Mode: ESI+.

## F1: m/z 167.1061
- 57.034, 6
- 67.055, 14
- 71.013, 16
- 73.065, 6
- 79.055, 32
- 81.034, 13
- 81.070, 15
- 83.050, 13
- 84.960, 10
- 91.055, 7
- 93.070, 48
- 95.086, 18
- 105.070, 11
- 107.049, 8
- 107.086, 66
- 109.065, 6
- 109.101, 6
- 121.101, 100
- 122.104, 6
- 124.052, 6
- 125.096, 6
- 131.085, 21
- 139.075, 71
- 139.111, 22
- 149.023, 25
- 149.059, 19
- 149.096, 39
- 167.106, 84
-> Ion formula C10H15O2+; adduct and structure open. Estimated probability 1.00. It comes off at 500 s.
Annotated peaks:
- 57.034 C3H5O+
- 67.055 C5H7+
- 71.013 C3H3O2+ loss of C7H12
- 73.065 C4H9O+ loss of C6H6O
- 79.055 C6H7+ loss of C4H8O2
- 81.034 C5H5O+ loss of C5H10O
- 81.070 C6H9+ loss of C4H6O2
- 83.050 C5H7O+ loss of C5H8O
- 91.055 C7H7+ loss of C3H8O2
- 93.070 C7H9+ loss of C3H6O2
- 95.086 C7H11+ loss of C3H4O2
- 105.070 C8H9+ loss of C2H6O2
- 107.049 C7H7O+ loss of C3H8O
- 107.086 C8H11+ loss of C2H4O2
- 109.065 C7H9O+ loss of C3H6O
- 109.101 C8H13+ loss of C2H2O2
- 121.101 C9H13+ loss of CH2O2
- 125.096 C8H13O+ loss of C2H2O
- 131.085 C10H11+ loss of 2 H2O
- 139.075 C8H11O2+ loss of C2H4
- 139.111 C9H15O+ loss of CO
- 149.096 C10H13O+ loss of H2O
- 167.106 C10H15O2+ (precursor)

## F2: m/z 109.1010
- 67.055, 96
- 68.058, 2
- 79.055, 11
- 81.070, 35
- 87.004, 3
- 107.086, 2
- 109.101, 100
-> Ion formula C8H13+; adduct and structure open. Estimated probability 1.00. It comes off at 500 s.
Annotated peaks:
- 67.055 C5H7+ loss of C3H6
- 79.055 C6H7+ loss of C2H6
- 81.070 C6H9+ loss of C2H4
- 109.101 C8H13+ (precursor)

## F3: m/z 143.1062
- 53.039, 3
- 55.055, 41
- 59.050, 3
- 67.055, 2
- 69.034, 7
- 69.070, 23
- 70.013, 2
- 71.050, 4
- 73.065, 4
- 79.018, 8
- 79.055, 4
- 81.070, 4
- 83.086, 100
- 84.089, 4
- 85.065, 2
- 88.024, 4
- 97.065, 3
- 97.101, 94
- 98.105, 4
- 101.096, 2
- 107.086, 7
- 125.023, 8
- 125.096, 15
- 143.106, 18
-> C8H15O2+; most likely C8H14O2 as [M+H]+. No structure assigned. Estimated probability 0.79. It comes off at 503 s.
Annotated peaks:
- 55.055 C4H7+ loss of C4H8O2
- 69.034 C4H5O+ loss of C4H10O
- 69.070 C5H9+ loss of C3H6O2
- 73.065 C4H9O+ loss of C4H6O
- 81.070 C6H9+ loss of C2H6O2
- 83.086 C6H11+ loss of C2H4O2
- 97.101 C7H13+ loss of CH2O2
- 107.086 C8H11+ loss of 2 H2O
- 125.096 C8H13O+ loss of H2O
- 143.106 C8H15O2+ (precursor)

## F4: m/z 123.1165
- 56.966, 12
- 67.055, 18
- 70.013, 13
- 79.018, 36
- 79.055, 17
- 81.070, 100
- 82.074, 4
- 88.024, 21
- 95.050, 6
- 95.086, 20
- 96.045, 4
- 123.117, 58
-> Ion formula C9H15+; adduct and structure open. Estimated probability 1.00. It comes off at 498 s.
Annotated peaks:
- 67.055 C5H7+ loss of C4H8
- 79.055 C6H7+ loss of C3H8
- 81.070 C6H9+ loss of C3H6
- 95.086 C7H11+ loss of C2H4
- 123.117 C9H15+ (precursor)

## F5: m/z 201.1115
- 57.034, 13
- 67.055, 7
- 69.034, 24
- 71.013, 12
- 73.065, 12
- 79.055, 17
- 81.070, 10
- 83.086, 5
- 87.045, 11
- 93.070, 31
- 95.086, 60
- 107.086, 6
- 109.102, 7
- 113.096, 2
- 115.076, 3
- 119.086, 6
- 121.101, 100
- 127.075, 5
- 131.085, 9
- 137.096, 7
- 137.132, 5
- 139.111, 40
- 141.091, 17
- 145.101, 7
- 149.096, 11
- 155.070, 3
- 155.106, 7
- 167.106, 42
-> Ion formula C10H17O4+; adduct and structure open. Estimated probability 0.99. It comes off at 505 s.
Annotated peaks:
- 57.034 C3H5O+
- 67.055 C5H7+
- 69.034 C4H5O+
- 71.013 C3H3O2+
- 73.065 C4H9O+
- 79.055 C6H7+
- 81.070 C6H9+
- 83.086 C6H11+
- 87.045 C4H7O2+
- 93.070 C7H9+
- 95.086 C7H11+
- 107.086 C8H11+ loss of C2H6O4
- 109.102 C8H13+ loss of C2H4O4
- 119.086 C9H11+ loss of CH6O4
- 121.101 C9H13+ loss of CH4O4
- 127.075 C7H11O2+ loss of C3H6O2
- 137.096 C9H13O+ loss of CH2O2 + H2O
- 139.111 C9H15O+ loss of CH2O3
- 141.091 C8H13O2+ loss of C2H4O2
- 155.106 C9H15O2+ loss of CH2O2

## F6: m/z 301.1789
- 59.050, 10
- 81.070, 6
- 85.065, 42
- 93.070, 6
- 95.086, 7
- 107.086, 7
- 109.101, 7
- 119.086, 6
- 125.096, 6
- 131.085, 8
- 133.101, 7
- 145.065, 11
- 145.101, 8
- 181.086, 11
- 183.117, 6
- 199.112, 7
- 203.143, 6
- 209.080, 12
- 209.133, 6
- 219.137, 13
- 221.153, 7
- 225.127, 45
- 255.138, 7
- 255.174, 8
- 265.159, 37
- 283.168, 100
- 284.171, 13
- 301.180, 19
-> Ion formula C19H25O3+; adduct and structure open. Estimated probability 1.00. It comes off at 496 s.
Annotated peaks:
- 59.050 C3H7O+
- 81.070 C6H9+
- 85.065 C5H9O+
- 93.070 C7H9+
- 95.086 C7H11+
- 107.086 C8H11+
- 109.101 C8H13+
- 119.086 C9H11+
- 125.096 C8H13O+
- 131.085 C10H11+
- 133.101 C10H13+
- 145.065 C10H9O+
- 145.101 C11H13+
- 181.086 C10H13O3+
- 183.117 C14H15+
- 199.112 C14H15O+
- 203.143 C14H19O+ loss of C5H6O2
- 209.133 C16H17+ loss of C3H8O3
- 219.137 C14H19O2+ loss of C5H6O
- 221.153 C14H21O2+ loss of C5H4O
- 225.127 C16H17O+ loss of C3H8O2
- 255.138 C17H19O2+ loss of C2H6O
- 255.174 C18H23O+ loss of CH2O2
- 265.159 C19H21O+ loss of 2 H2O
- 283.168 C19H23O2+ loss of H2O
- 301.180 C19H25O3+ (precursor)

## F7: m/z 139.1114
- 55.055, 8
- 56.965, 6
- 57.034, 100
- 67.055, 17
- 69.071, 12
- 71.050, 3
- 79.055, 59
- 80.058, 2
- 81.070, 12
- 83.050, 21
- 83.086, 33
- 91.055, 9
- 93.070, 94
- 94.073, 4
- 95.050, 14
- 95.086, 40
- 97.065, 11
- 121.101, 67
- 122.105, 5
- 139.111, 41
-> Ion formula C9H15O+; adduct and structure open. Estimated probability 1.00. It comes off at 502 s.
Annotated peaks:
- 55.055 C4H7+ loss of C5H8O
- 57.034 C3H5O+ loss of C6H10
- 67.055 C5H7+ loss of C4H8O
- 69.071 C5H9+ loss of C4H6O
- 79.055 C6H7+ loss of C3H8O
- 81.070 C6H9+ loss of C3H6O
- 83.050 C5H7O+ loss of C4H8
- 83.086 C6H11+ loss of C3H4O
- 91.055 C7H7+ loss of C2H8O
- 93.070 C7H9+ loss of C2H6O
- 95.050 C6H7O+ loss of C3H8
- 95.086 C7H11+ loss of C2H4O
- 97.065 C6H9O+ loss of C3H6
- 121.101 C9H13+ loss of H2O
- 139.111 C9H15O+ (precursor)

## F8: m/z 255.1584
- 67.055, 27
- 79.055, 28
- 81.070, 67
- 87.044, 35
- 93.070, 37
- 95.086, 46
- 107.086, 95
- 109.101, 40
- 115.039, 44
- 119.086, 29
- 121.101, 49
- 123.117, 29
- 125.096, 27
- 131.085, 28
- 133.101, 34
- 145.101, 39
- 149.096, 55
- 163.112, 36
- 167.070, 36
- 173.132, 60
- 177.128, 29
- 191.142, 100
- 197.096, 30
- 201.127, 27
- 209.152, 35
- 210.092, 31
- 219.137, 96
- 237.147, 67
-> C14H23O4+; most likely C14H22O4 as [M+H]+. No structure assigned. Estimated probability 0.90. It comes off at 499 s.
Annotated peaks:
- 67.055 C5H7+
- 79.055 C6H7+
- 81.070 C6H9+
- 87.044 C4H7O2+
- 93.070 C7H9+
- 95.086 C7H11+
- 107.086 C8H11+
- 109.101 C8H13+
- 115.039 C5H7O3+
- 119.086 C9H11+
- 121.101 C9H13+
- 123.117 C9H15+
- 125.096 C8H13O+
- 131.085 C10H11+
- 133.101 C10H13+
- 145.101 C11H13+
- 149.096 C10H13O+
- 163.112 C11H15O+ loss of C3H8O3
- 167.070 C9H11O3+ loss of C5H12O
- 173.132 C13H17+ loss of CH6O4
- 177.128 C12H17O+ loss of C2H6O3
- 191.142 C13H19O+ loss of CH2O2 + H2O
- 201.127 C14H17O+ loss of 3 H2O
- 219.137 C14H19O2+ loss of 2 H2O

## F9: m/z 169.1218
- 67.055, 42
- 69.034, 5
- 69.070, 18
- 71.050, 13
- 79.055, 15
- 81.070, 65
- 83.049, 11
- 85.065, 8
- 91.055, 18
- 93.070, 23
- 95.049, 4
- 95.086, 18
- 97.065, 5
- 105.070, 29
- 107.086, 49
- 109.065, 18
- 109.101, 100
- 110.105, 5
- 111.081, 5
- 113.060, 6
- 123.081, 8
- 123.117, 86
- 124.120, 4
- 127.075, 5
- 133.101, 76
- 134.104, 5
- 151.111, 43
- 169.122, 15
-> Ion formula C10H17O2+; adduct and structure open. Likely class: Lactones. Estimated probability 1.00. It comes off at 496 s.
Annotated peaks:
- 67.055 C5H7+
- 69.034 C4H5O+
- 69.070 C5H9+
- 71.050 C4H7O+ loss of C6H10O
- 79.055 C6H7+ loss of C4H10O2
- 81.070 C6H9+ loss of C4H8O2
- 83.049 C5H7O+ loss of C5H10O
- 85.065 C5H9O+ loss of C5H8O
- 91.055 C7H7+ loss of C3H10O2
- 93.070 C7H9+ loss of C3H8O2
- 95.049 C6H7O+ loss of C4H10O
- 95.086 C7H11+ loss of C3H6O2
- 97.065 C6H9O+ loss of C4H8O
- 105.070 C8H9+ loss of C2H8O2
- 107.086 C8H11+ loss of C2H6O2
- 109.065 C7H9O+ loss of C3H8O
- 109.101 C8H13+ loss of C2H4O2
- 111.081 C7H11O+ loss of C3H6O
- 113.060 C6H9O2+ loss of C4H8
- 123.081 C8H11O+ loss of C2H6O
- 123.117 C9H15+ loss of CH2O2
- 127.075 C7H11O2+ loss of C3H6
- 133.101 C10H13+ loss of 2 H2O
- 151.111 C10H15O+ loss of H2O
- 169.122 C10H17O2+ (precursor)

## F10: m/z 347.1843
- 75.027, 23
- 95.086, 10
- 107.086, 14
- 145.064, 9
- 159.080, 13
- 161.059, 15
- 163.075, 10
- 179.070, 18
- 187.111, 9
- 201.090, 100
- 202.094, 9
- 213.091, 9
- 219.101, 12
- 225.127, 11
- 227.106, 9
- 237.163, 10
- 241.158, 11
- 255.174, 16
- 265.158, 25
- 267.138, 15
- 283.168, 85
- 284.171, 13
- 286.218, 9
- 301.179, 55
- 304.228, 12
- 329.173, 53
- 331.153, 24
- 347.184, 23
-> Ion formula C20H27O5+; adduct and structure open. Likely class: Prenol lipids. Estimated probability 1.00. It comes off at 499 s.
Annotated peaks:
- 95.086 C7H11+
- 107.086 C8H11+
- 145.064 C10H9O+
- 159.080 C11H11O+
- 161.059 C10H9O2+
- 163.075 C10H11O2+
- 179.070 C10H11O3+
- 187.111 C13H15O+
- 201.090 C13H13O2+
- 213.091 C14H13O2+
- 219.101 C13H15O3+
- 225.127 C16H17O+
- 227.106 C15H15O2+
- 237.163 C18H21+
- 241.158 C17H21O+
- 255.174 C18H23O+ loss of C2H4O4
- 265.158 C19H21O+ loss of CH6O4
- 267.138 C18H19O2+ loss of C2H8O3
- 283.168 C19H23O2+ loss of CH2O2 + H2O
- 301.179 C19H25O3+ loss of CH2O2
- 331.153 C19H23O5+ loss of CH4
- 347.184 C20H27O5+ (precursor)

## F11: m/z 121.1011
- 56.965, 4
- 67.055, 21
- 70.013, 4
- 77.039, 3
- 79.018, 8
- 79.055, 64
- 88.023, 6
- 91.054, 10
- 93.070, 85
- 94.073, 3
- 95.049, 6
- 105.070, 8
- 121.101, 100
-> Ion formula C9H13+; adduct and structure open. Estimated probability 1.00. It comes off at 501 s.
Annotated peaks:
- 67.055 C5H7+ loss of C4H6
- 79.055 C6H7+ loss of C3H6
- 91.054 C7H7+ loss of C2H6
- 93.070 C7H9+ loss of C2H4
- 105.070 C8H9+ loss of CH4
- 121.101 C9H13+ (precursor)

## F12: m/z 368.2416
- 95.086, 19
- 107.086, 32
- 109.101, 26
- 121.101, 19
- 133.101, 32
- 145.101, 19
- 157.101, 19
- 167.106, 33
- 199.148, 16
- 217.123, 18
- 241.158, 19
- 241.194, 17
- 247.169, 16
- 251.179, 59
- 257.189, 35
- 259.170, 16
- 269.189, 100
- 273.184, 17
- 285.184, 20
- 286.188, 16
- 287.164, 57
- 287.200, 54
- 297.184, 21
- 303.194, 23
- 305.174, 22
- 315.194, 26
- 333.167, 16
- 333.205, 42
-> Ion formula C20H34NO5+; adduct and structure open. Estimated probability 0.93. It comes off at 503 s.
Annotated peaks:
- 95.086 C7H11+
- 107.086 C8H11+
- 109.101 C8H13+
- 121.101 C9H13+
- 133.101 C10H13+
- 145.101 C11H13+
- 157.101 C12H13+
- 167.106 C10H15O2+
- 199.148 C15H19+
- 241.158 C17H21O+
- 247.169 C16H23O2+
- 251.179 C19H23+
- 257.189 C18H25O+
- 259.170 C17H23O2+
- 269.189 C19H25O+ loss of CH9NO4
- 273.184 C18H25O2+ loss of C2H9NO3
- 285.184 C19H25O2+ loss of CH9NO3
- 287.164 C18H23O3+ loss of C2H11NO2
- 287.200 C19H27O2+ loss of CH7NO3
- 297.184 C20H25O2+ loss of H9NO3
- 303.194 C19H27O3+ loss of CH7NO2
- 305.174 C18H25O4+ loss of C2H9NO
- 315.194 C20H27O3+ loss of 2 H2O + NH3
- 333.205 C20H29O4+ loss of H2O + NH3

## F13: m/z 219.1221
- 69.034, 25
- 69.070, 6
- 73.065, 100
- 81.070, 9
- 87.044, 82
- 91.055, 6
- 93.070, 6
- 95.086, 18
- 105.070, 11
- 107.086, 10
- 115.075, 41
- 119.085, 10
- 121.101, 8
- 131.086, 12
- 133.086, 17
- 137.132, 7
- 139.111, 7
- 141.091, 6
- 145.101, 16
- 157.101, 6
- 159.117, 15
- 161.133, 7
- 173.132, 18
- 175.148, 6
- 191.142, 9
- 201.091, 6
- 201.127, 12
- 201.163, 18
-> C10H19O5+; most likely C10H18O5 as [M+H]+. No structure assigned. Estimated probability 0.97. It comes off at 504 s.
Structure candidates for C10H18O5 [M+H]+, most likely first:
- 3-(3-hydroxyhexanoyloxy)butanoic acid, CCCC(O)CC(=O)OC(C)CC(=O)O, p=15%
- 3-(3-hydroxybutanoyloxy)hexanoic acid, CCCC(CC(=O)O)OC(=O)CC(C)O, p=3%
- something else, p=82%
Annotated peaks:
- 69.034 C4H5O+
- 69.070 C5H9+
- 73.065 C4H9O+
- 81.070 C6H9+
- 87.044 C4H7O2+
- 91.055 C7H7+
- 93.070 C7H9+
- 95.086 C7H11+
- 105.070 C8H9+
- 107.086 C8H11+
- 115.075 C6H11O2+
- 119.085 C9H11+
- 121.101 C9H13+ loss of CH6O5
- 133.086 C6H13O3+ loss of C4H6O2
- 139.111 C9H15O+ loss of CH4O4
- 141.091 C8H13O2+ loss of C2H6O3

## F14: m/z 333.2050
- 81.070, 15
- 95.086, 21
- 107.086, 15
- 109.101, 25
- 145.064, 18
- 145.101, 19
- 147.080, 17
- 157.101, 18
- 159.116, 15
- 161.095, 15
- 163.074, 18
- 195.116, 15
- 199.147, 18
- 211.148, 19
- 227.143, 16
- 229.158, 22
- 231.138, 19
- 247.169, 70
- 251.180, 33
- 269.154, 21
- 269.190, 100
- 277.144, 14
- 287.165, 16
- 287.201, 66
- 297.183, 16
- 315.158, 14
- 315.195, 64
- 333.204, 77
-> Unassigned. It comes off at 500 s.

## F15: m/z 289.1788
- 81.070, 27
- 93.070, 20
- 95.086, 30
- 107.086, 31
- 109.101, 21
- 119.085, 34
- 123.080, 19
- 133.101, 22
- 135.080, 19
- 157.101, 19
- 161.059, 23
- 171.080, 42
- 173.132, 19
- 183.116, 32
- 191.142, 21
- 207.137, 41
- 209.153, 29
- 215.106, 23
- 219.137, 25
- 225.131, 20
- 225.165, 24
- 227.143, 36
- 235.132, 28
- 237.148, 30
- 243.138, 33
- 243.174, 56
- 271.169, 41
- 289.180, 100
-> Ion formula C18H25O3+; adduct and structure open. Estimated probability 0.98. It comes off at 496 s.
Annotated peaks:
- 81.070 C6H9+
- 93.070 C7H9+
- 95.086 C7H11+
- 107.086 C8H11+
- 109.101 C8H13+
- 119.085 C9H11+
- 123.080 C8H11O+
- 133.101 C10H13+
- 135.080 C9H11O+
- 157.101 C12H13+
- 161.059 C10H9O2+
- 171.080 C12H11O+
- 173.132 C13H17+
- 183.116 C14H15+
- 191.142 C13H19O+ loss of C5H6O2
- 209.153 C13H21O2+ loss of C5H4O
- 215.106 C14H15O2+ loss of C4H10O
- 219.137 C14H19O2+ loss of C4H6O
- 227.143 C16H19O+ loss of C2H6O2
- 237.148 C14H21O3+ loss of C4H4
- 243.138 C16H19O2+ loss of C2H6O
- 243.174 C17H23O+ loss of CH2O2
- 271.169 C18H23O2+ loss of H2O
- 289.180 C18H25O3+ (precursor)

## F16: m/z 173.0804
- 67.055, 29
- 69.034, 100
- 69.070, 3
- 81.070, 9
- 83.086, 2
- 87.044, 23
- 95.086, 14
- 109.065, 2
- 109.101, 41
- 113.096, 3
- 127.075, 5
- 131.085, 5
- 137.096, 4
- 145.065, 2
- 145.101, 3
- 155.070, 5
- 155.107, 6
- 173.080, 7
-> Ion formula C8H13O4+; adduct and structure open. Estimated probability 0.99. It comes off at 505 s.
Annotated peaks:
- 67.055 C5H7+
- 69.034 C4H5O+
- 81.070 C6H9+ loss of C2H4O4
- 87.044 C4H7O2+ loss of C4H6O2
- 95.086 C7H11+ loss of CH2O4
- 127.075 C7H11O2+ loss of CH2O2
- 155.070 C8H11O3+ loss of H2O
- 173.080 C8H13O4+ (precursor)

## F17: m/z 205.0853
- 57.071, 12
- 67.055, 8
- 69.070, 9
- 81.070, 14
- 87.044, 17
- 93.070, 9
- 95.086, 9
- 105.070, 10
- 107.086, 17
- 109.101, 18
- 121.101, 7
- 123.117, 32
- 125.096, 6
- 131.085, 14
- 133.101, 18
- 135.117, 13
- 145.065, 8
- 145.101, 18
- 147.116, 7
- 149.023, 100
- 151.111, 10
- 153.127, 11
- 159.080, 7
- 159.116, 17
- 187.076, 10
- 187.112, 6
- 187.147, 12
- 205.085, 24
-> Ion formula C12H13O3+; adduct and structure open. Estimated probability 1.00. It comes off at 500 s.
Structure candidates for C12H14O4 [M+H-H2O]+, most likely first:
- Monobutyl phthalate, CCCCOC(=O)c1ccccc1C(=O)O, p=14%
- something else, p=86%
Annotated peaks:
- 57.071 C4H9+
- 67.055 C5H7+
- 69.070 C5H9+
- 81.070 C6H9+
- 87.044 C4H7O2+
- 93.070 C7H9+
- 105.070 C8H9+
- 107.086 C8H11+ loss of C4H2O3
- 121.101 C9H13+ loss of C3O3
- 131.085 C10H11+ loss of C2H2O3
- 133.101 C10H13+ loss of C2O3
- 145.065 C10H9O+ loss of C2H4O2
- 149.023 C8H5O3+ loss of C4H8
- 159.080 C11H11O+ loss of CH2O2
- 187.076 C12H11O2+ loss of H2O
- 205.085 C12H13O3+ (precursor)

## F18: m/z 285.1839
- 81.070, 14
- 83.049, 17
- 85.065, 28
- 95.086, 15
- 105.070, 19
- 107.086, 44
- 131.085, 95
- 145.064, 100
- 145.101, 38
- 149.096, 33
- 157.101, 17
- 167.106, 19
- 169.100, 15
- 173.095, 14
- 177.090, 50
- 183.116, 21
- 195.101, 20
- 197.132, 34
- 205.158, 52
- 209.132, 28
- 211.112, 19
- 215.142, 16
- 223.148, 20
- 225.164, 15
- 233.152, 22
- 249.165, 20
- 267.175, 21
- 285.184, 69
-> Ion formula C19H25O2+; adduct and structure open. Estimated probability 1.00. It comes off at 505 s.
Annotated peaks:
- 81.070 C6H9+
- 83.049 C5H7O+
- 85.065 C5H9O+
- 95.086 C7H11+
- 105.070 C8H9+
- 107.086 C8H11+
- 131.085 C10H11+
- 145.064 C10H9O+
- 145.101 C11H13+
- 149.096 C10H13O+
- 157.101 C12H13+
- 167.106 C10H15O2+
- 169.100 C13H13+
- 173.095 C12H13O+
- 177.090 C11H13O2+
- 183.116 C14H15+
- 197.132 C15H17+ loss of C4H8O2
- 205.158 C14H21O+ loss of C5H4O
- 209.132 C16H17+ loss of C3H8O2
- 211.112 C15H15O+ loss of C4H10O
- 215.142 C15H19O+ loss of C4H6O
- 223.148 C17H19+ loss of C2H6O2
- 225.164 C17H21+ loss of C2H4O2
- 249.165 C19H21+ loss of 2 H2O
- 267.175 C19H23O+ loss of H2O
- 285.184 C19H25O2+ (precursor)

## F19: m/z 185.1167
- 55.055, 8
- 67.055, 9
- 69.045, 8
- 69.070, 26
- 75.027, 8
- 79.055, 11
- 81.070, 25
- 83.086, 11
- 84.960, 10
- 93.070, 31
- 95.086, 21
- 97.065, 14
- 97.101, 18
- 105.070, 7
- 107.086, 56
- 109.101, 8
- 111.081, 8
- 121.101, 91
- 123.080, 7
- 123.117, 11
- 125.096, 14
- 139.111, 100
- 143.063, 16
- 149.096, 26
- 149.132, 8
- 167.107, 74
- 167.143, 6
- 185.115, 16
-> Ion formula C10H17O3+; adduct and structure open. Estimated probability 0.99. It comes off at 497 s.
Annotated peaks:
- 55.055 C4H7+
- 67.055 C5H7+
- 69.070 C5H9+
- 79.055 C6H7+
- 81.070 C6H9+
- 83.086 C6H11+
- 93.070 C7H9+ loss of C3H8O3
- 95.086 C7H11+ loss of C3H6O3
- 97.065 C6H9O+ loss of C4H8O2
- 97.101 C7H13+ loss of C3H4O3
- 105.070 C8H9+ loss of C2H8O3
- 107.086 C8H11+ loss of C2H6O3
- 109.101 C8H13+ loss of C2H4O3
- 111.081 C7H11O+ loss of C3H6O2
- 121.101 C9H13+ loss of CH2O2 + H2O
- 123.080 C8H11O+ loss of C2H6O2
- 123.117 C9H15+ loss of CH2O3
- 125.096 C8H13O+ loss of C2H4O2
- 139.111 C9H15O+ loss of CH2O2
- 149.096 C10H13O+ loss of 2 H2O
- 167.107 C10H15O2+ loss of H2O

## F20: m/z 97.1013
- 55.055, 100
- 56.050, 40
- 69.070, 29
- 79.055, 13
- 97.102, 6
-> Ion formula C7H13+; adduct and structure open. Estimated probability 0.99. It comes off at 494 s.
Annotated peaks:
- 55.055 C4H7+ loss of C3H6
- 69.070 C5H9+ loss of C2H4
- 97.102 C7H13+ (precursor)

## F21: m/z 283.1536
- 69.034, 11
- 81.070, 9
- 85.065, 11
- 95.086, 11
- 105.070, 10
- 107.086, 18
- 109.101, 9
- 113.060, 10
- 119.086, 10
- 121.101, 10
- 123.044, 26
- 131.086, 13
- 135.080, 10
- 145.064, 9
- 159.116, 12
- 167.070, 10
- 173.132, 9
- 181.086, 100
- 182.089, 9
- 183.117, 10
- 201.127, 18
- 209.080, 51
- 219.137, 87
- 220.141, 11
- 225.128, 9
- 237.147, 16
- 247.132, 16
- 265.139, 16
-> C15H23O5+; most likely C15H22O5 as [M+H]+. No structure assigned. Estimated probability 1.00. It comes off at 495 s.
Structure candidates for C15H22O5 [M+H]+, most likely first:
- artemisinin, CC1CCC2C(C)C(=O)OC3OC4(C)CCC1C32OO4, p=17%
- CC1CCC2C(C)C(=O)OC3OC(C)C4CC1C32OO4, p=11%
- CCC1C(=O)OC2OC3(C)CCC4CCCC1C42OO3, p=9%
- CC1CCC2C(C)C(=O)OC3OC4CC1C32OC4(C)O, p=7%
- 3,4-dimethyl-5-carboxyethyl-2-furanhexanoic acid, Cc1c(CCCCCC(=O)O)oc(CCC(=O)O)c1C, p=6%
- something else, p=50%
Annotated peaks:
- 69.034 C4H5O+
- 81.070 C6H9+
- 85.065 C5H9O+
- 95.086 C7H11+
- 105.070 C8H9+
- 107.086 C8H11+
- 109.101 C8H13+
- 113.060 C6H9O2+
- 119.086 C9H11+
- 121.101 C9H13+
- 123.044 C7H7O2+
- 131.086 C10H11+
- 135.080 C9H11O+
- 145.064 C10H9O+
- 159.116 C12H15+
- 167.070 C9H11O3+
- 173.132 C13H17+
- 181.086 C10H13O3+
- 183.117 C14H15+
- 201.127 C14H17O+ loss of CH6O4
- 209.080 C11H13O4+ loss of C4H10O
- 219.137 C14H19O2+ loss of CH2O2 + H2O

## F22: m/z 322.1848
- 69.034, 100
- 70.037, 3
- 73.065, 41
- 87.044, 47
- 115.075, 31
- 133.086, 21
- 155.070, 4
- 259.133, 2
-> C14H28NO7+; most likely C14H24O7 as [M+NH4]+. No structure assigned. Estimated probability 0.96. It comes off at 504 s.
Structure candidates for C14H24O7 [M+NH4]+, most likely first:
- CCOC(=O)CC(C)OC(=O)CC(C)OC(=O)CC(C)O, p=39%
- something else, p=61%
Annotated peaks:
- 69.034 C4H5O+
- 73.065 C4H9O+
- 87.044 C4H7O2+
- 115.075 C6H11O2+
- 133.086 C6H13O3+
- 155.070 C8H11O3+

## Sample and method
Listed for the study as a whole: Bacteria, Fungi
Mass spectrometer: Q Exactive Plus
Setting: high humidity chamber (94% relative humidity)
Material: building material coupon swab
Study: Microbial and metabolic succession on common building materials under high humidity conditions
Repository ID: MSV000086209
